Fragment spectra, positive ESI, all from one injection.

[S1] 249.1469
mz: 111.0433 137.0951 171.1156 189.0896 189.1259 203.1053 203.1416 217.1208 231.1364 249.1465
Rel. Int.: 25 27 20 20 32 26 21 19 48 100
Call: The ion is C15H21O3+. tR 412 s.
Peak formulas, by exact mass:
  249.1465 = C15H21O3+ precursor
  231.1364 = C15H19O2+ loss of H2O
  217.1208 = C14H17O2+ loss of CH4O
  203.1416 = C14H19O+ loss of CH2O2
  203.1053 = C13H15O2+ loss of C2H6O
  189.1259 = C13H17O+ loss of C2H4O2
  189.0896 = C12H13O2+ loss of C3H8O
  171.1156 = C13H15+ loss of C2H6O3
  137.0951 = C9H13O+ loss of C6H8O2
  111.0433 = C6H7O2+ loss of C9H14O

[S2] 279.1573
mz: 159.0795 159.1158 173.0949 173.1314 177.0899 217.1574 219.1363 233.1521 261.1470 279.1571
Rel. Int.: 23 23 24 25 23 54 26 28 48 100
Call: The ion is C16H23O4+. tR 411 s.
Peak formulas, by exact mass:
  279.1571 = C16H23O4+ precursor
  261.1470 = C16H21O3+ loss of H2O
  233.1521 = C15H21O2+ loss of CH2O2
  219.1363 = C14H19O2+ loss of C2H4O2
  217.1574 = C15H21O+ loss of CH2O3
  177.0899 = C11H13O2+ loss of C5H10O2
  173.1314 = C13H17+ loss of C3H6O4
  173.0949 = C12H13O+ loss of C4H10O3
  159.1158 = C12H15+ loss of C4H8O4
  159.0795 = C11H11O+ loss of C5H12O3

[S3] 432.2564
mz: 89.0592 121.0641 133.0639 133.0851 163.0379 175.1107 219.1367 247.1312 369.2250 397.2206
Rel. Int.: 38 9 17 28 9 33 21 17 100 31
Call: Ion C21H38NO8+, likely [M+NH4]+ of C21H34O8; structure open. tR 411 s.
Peak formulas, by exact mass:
  397.2206 = C21H33O7+ loss of H2O + NH3
  369.2250 = C20H33O6+ loss of CH5NO2
  219.1367 = C14H19O2+
  175.1107 = C12H15O+
  163.0379 = C9H7O3+
  133.0851 = C6H13O3+
  133.0639 = C9H9O+
  121.0641 = C8H9O+
  89.0592 = C4H9O2+

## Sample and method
Source given for the study: environmental samples
MS platform: Q Exactive
Preparation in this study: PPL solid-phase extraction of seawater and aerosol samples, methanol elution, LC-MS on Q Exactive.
Material: seawater dissolved organic matter
Time: bloom 3
Extract: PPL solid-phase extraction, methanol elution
Project: IIN - MART2018 Sea Spray Aerosol
